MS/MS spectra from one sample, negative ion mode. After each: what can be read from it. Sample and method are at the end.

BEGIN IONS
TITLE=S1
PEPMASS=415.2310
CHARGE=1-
74.991 7 C2H3OS-
77.007 77 C2H5OS-
147.081 1
149.097 1
163.113 2
187.113 2
280.147 1
309.222 2
337.217 100 C23H29O2-
338.220 12
415.231 19 C25H35O3S- precursor
END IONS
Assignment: The ion is C25H35O3S-. Energy setting: 27.5.

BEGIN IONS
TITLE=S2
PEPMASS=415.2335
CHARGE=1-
59.014 100 C2H3O2-
60.017 1
61.988 1
71.014 8 C3H3O2-
73.030 2
85.029 2
89.024 3
101.024 3
113.025 3
115.004 2
119.035 1
133.014 1
133.030 2
299.185 2
373.222 2
END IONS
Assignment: The ion is C21H35O8-. Energy setting: 27.5.

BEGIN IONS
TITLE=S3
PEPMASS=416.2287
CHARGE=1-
59.014 4 C2H3O2-
61.988 100
71.014 2
139.076 1
343.249 4
END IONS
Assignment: The ion is C20H34NO8-. Energy setting: 27.5.

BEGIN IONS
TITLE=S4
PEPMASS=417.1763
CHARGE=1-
57.034 5 C3H5O-
59.014 100 C2H3O2-
61.988 8
67.019 2
71.014 40 C3H3O2-
72.993 10 C2HO3-
73.029 2
75.009 21 C2H3O3-
83.014 2
85.029 39 C4H5O2-
87.009 12 C3H3O3-
89.024 10 C3H5O3-
95.014 9 C5H3O2-
96.960 4
99.009 13 C4H3O3-
101.024 4
103.003 5 C3H3O4-
113.024 50 C5H5O3-
115.004 10 C4H3O4-
117.019 2
122.037 2
129.019 4
133.014 5 C4H5O5-
135.045 4
167.108 42 C10H15O2-
175.024 4 C6H7O6-
179.034 4
205.072 4 C8H13O6-
213.092 16 C14H13O2-
223.081 4
249.061 16
267.072 86
268.075 5
275.093 3
301.202 8
417.176 92 C19H29O10- precursor
END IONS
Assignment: C19H29O10-; most likely C19H30O10 as [M-H]-. No structure assigned. Energy setting: 27.5.

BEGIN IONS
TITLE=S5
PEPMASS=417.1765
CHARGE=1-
57.034 2
59.014 100 C2H3O2-
61.988 24
71.014 64 C3H3O2-
72.993 3
73.029 16 C3H5O2-
74.025 4
75.009 4
83.014 6 C4H3O2-
83.050 2
85.029 32 C4H5O2-
87.009 4
89.024 10 C3H5O3-
95.014 3
96.960 7
99.009 8 C4H3O3-
101.024 33 C4H5O3-
111.081 4
113.024 29 C5H5O3-
115.004 8 C4H3O4-
121.029 33 C7H5O2-
125.025 5 C6H5O3-
133.014 4 C4H5O5-
135.045 15 C8H7O2-
139.076 37 C8H11O2-
143.035 6 C6H7O4-
151.061 3
159.030 6 C6H7O5-
161.045 68 C6H9O5-
163.040 3
181.087 7 C10H13O3-
185.082 3
195.103 9 C11H15O3-
295.103 3
357.155 31
417.175 7 C19H29O10- precursor
END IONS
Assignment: The ion is C19H29O10-. Energy setting: 27.5.

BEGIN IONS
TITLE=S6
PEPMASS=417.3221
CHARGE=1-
59.014 100 C2H3O2-
177.057 1
311.192 2
359.899 2
END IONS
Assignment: The ion is C23H45O6-. Energy setting: 27.5.

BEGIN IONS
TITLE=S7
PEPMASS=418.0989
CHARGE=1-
59.014 24 C2H3O2-
61.988 100
71.014 2
85.029 1
101.024 2
113.024 1
161.046 1
269.104 3
END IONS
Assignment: Formula only (level 4): ion C16H20NO12-; adduct uncertain. Energy setting: 27.5.

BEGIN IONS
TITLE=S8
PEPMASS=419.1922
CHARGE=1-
55.019 2 C3H3O-
57.034 2 C3H5O-
58.006 1
59.014 31 C2H3O2-
61.988 26
69.034 1
71.014 22 C3H3O2-
71.050 3 C4H7O-
72.993 2 C2HO3-
73.029 5 C3H5O2-
75.009 1 C2H3O3-
83.014 2 C4H3O2-
85.030 9 C4H5O2-
87.009 3 C3H3O3-
87.045 2 C4H7O2-
89.024 10 C3H5O3-
95.014 3 C5H3O2-
96.960 2
97.066 1 C6H9O-
99.009 2 C4H3O3-
101.024 12 C4H5O3-
113.024 8 C5H5O3-
115.004 1 C4H3O4-
119.035 2 C4H7O4-
119.087 1 C9H11-
133.014 2 C4H5O5-
139.077 1 C8H11O2-
161.045 2 C6H9O5-
169.087 2 C9H13O3-
177.128 3 C12H17O-
239.129 4
257.140 2 C13H21O5-
267.072 4 C9H15O9-
299.103 1
303.146 2 C14H23O7-
419.193 100 C19H31O10- precursor
END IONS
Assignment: The ion is C19H31O10-. Energy setting: 27.5.

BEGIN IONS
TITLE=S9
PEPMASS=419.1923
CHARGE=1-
57.034 3 C3H5O-
59.014 57 C2H3O2-
61.988 3
71.014 29 C3H3O2-
71.050 2
72.993 2 C2HO3-
73.029 4 C3H5O2-
83.014 2 C4H3O2-
83.050 4 C5H7O-
85.029 7 C4H5O2-
87.009 3 C3H3O3-
89.024 14 C3H5O3-
95.014 2
101.024 15 C4H5O3-
113.024 7 C5H5O3-
115.004 5 C4H3O4-
119.035 4 C4H7O4-
120.012 2
123.082 2
124.077 2
133.014 4 C4H5O5-
135.045 2
136.077 3
137.097 5 C9H13O-
161.046 2 C6H9O5-
168.066 3
177.128 2
183.102 3 C10H15O3-
191.055 2
239.129 3 C13H19O4-
257.139 2
266.069 2
281.093 7
299.103 2
303.135 2
419.192 100 C19H31O10- precursor
END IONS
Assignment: C19H31O10-; most likely C19H32O10 as [M-H]-. No structure assigned. Energy setting: 27.5.

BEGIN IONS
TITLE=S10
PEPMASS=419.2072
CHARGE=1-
55.019 8 C3H3O-
58.006 6
59.014 15 C2H3O2-
61.988 14
71.014 13 C3H3O2-
71.050 2
72.993 5 C2HO3-
73.029 5 C3H5O2-
81.035 3
83.014 11 C4H3O2-
87.009 75 C3H3O3-
96.960 2
99.009 8 C4H3O3-
100.988 8 C3HO4-
101.024 100 C4H5O3-
101.996 25
102.027 2
121.030 4 C7H5O2-
129.875 2
141.071 2
145.014 7 C5H5O5-
204.894 2
229.160 2
231.175 3
235.170 2
273.186 8 C18H25O2-
287.201 5
291.198 2
303.157 3
315.196 5
341.171 3
359.186 19
360.190 2
363.181 16 C20H27O6-
401.196 14
419.207 89 C23H31O7- precursor
END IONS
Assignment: The ion is C23H31O7-. Energy setting: 27.5.

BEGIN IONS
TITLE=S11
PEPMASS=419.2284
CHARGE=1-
59.014 100 C2H3O2-
60.017 1
61.988 4
71.014 4 C3H3O2-
73.029 1
85.029 2
87.045 74 C4H7O2-
88.049 2
101.024 2
113.025 1
307.174 1
377.214 1
END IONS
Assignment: The ion is C20H35O9-. Energy setting: 27.5.

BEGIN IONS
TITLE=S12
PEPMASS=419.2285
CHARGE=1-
59.014 63 C2H3O2-
61.988 2
71.014 1
87.045 100 C4H7O2-
88.048 2
END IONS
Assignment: The ion is C20H35O9-. Energy setting: 27.5.

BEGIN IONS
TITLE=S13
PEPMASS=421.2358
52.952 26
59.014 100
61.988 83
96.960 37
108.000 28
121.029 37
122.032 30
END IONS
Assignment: No annotation. Energy setting: 27.5.

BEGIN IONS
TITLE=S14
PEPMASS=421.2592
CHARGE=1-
59.014 4 C2H3O2-
61.988 2
69.034 7 C4H5O-
71.014 1 C3H3O2-
72.993 1 C2HO3-
96.960 1
109.066 1 C7H9O-
259.171 1 C17H23O2-
261.185 1
275.202 2 C18H27O2-
303.197 1 C19H27O3-
331.228 1 C21H31O3-
347.258 1
375.254 3 C23H35O4-
421.259 100 C24H37O6- precursor
END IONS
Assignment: The ion is C24H37O6-. Energy setting: 27.5.

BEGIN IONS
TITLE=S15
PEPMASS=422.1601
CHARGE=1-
58.030 7 C2H4NO-
59.014 18 C2H3O2-
61.988 12
71.014 25 C3H3O2-
74.025 17 C2H4NO2-
86.025 7 C3H4NO2-
89.024 7 C3H5O3-
96.960 9 HO4S-
99.056 15 C4H7N2O-
101.024 5 C4H5O3-
115.004 21 C4H3O4-
128.035 40 C5H6NO3-
133.014 27 C4H5O5-
133.029 15 C8H5O2-
135.045 4 C8H7O2-
135.056 5 C7H7N2O-
143.046 56 C5H7N2O3-
146.046 4 C5H8NO4-
153.067 5 C7H9N2O2-
160.007 13 C5H6NO3S-
167.046 5 C7H7N2O3-
177.019 15 C9H5O4-
177.034 6 C5H9N2O3S-
179.034 6
179.048 10
191.056 5 C7H11O6-
210.088 10 C9H12N3O3-
241.003 4 C6H9O8S-
254.078 11 C10H12N3O5-
262.109 7 C14H16NO4-
272.089 25 C10H14N3O6-
288.065 7
306.076 100 C10H16N3O6S-
307.080 10
378.185 8
387.167 4
END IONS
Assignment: The ion is C16H28N3O8S-. Likely class: Carboxylic acids and derivatives. Energy setting: 27.5.

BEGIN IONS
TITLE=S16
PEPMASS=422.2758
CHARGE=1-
59.014 7 C2H3O2-
61.988 100
71.014 5 C3H3O2-
72.993 2
93.034 1
96.960 4
115.004 2
119.050 4
133.014 2
134.038 2
135.045 2
173.046 2
179.036 1
241.003 2
307.119 1
362.298 2
END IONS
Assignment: Formula only (level 4): ion C20H40NO8-; adduct uncertain. Energy setting: 27.5.

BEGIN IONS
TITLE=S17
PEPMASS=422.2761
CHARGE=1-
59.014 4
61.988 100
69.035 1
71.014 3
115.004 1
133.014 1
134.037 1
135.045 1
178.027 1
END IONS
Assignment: The ion is best explained as C20H40NO8-. Energy setting: 27.5.

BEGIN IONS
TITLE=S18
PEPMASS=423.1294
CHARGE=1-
59.014 3
61.988 22
71.014 71 C3H3O2-
97.066 4
105.035 1
115.004 19 C4H3O4-
121.030 2
129.019 1
133.030 15 C8H5O2-
134.037 73 C8H6O2-•
135.045 17 C8H7O2-
136.048 1
137.024 13 C7H5O3-
139.040 5 C7H7O3-
150.032 2
162.032 2
177.019 34 C9H5O4-
178.027 100 C9H6O4-•
179.034 16
231.102 7
275.092 35
276.096 3
307.118 27
308.122 2
362.301 1
END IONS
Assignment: The ion is C20H23O10-. Energy setting: 27.5.

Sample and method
Study organism: Solanum nigrum
Mass spectrometer: Q Exactive
Data set: Reference metabolome of Solanum nigrum, several tissues, redundant spectra removed
